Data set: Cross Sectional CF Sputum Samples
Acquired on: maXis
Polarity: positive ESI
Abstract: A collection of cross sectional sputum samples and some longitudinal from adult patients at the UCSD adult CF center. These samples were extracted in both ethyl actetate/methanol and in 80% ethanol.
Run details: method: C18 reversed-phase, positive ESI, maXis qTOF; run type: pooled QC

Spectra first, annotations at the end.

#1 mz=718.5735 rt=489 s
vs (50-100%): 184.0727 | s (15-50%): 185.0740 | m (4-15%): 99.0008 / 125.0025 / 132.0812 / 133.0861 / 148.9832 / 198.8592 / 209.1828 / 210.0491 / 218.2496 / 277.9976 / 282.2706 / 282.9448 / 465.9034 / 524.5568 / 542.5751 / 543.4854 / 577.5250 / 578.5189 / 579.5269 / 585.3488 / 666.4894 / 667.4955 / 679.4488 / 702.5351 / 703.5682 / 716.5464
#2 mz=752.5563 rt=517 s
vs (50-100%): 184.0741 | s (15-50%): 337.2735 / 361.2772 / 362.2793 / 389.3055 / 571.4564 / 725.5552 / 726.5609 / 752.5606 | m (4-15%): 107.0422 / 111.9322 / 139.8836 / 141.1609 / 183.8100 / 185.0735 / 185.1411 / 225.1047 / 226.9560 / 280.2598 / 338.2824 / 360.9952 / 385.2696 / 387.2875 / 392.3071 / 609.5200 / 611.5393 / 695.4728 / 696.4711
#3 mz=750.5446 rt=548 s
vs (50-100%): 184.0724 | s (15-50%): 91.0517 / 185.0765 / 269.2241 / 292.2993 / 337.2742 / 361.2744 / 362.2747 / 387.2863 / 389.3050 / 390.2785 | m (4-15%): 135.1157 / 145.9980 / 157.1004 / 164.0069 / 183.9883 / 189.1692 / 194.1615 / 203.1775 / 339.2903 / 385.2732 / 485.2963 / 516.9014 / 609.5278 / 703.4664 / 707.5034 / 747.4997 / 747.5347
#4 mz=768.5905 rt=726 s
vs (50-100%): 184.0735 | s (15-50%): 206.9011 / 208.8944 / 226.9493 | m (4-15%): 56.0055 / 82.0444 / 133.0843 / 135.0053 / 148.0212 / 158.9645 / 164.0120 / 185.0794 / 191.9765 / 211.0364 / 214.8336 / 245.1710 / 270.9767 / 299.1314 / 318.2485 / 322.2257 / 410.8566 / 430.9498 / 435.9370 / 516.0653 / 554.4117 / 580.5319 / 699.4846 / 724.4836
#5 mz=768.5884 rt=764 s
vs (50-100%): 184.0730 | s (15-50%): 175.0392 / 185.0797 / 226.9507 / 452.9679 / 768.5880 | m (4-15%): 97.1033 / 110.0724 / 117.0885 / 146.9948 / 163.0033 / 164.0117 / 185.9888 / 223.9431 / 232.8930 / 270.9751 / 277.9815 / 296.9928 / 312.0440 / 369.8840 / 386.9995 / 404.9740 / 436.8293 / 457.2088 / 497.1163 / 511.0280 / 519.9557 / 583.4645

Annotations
1 (718.5735): ether phosphatidylcholine; PC O-32:1; C40H80NO7P; [M+H]+. Sum composition; the individual chains are not resolved.
Peak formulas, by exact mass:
132.0812 C9H10N+
2 (752.5563): Tentative composition C43H79NO7P+.
Peak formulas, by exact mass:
337.2735 C21H37O3+
361.2772 C26H35N+•
362.2793 C19H41NO3P+
385.2696 C18H42O6P+
387.2875 C25H39O3+
389.3055 C25H41O3+
611.5393 C41H71O3+
752.5606 C43H79NO7P+ precursor
3 (750.5446): Tentative composition C43H77NO7P+.
Peak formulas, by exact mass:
135.1157 C10H15+
157.1004 C12H13+
292.2993 C20H38N+
337.2742 C21H37O3+
339.2903 C21H39O3+
361.2744 C23H37O3+
389.3050 C25H41O3+
609.5278 C41H69O3+
707.5034 C41H72O7P+ (C2H5N lost)
4 (768.5905): Level 3: PC O-36:4 | C44H82NO7P | [M+H]+. Only the total of carbons and double bonds is known.
Peak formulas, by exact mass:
211.0364 C6H12O6P+
580.5319 C36H70NO4+
5 (768.5884): ether phosphatidylcholine; PC O-36:4; C44H82NO7P; [M+H]+. Sum composition; the individual chains are not resolved.
Peak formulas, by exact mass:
164.0117 C4H7NO4P+
175.0392 C10H7O3+
185.0797 C9H13O4+
768.5880 C44H83NO7P+ precursor
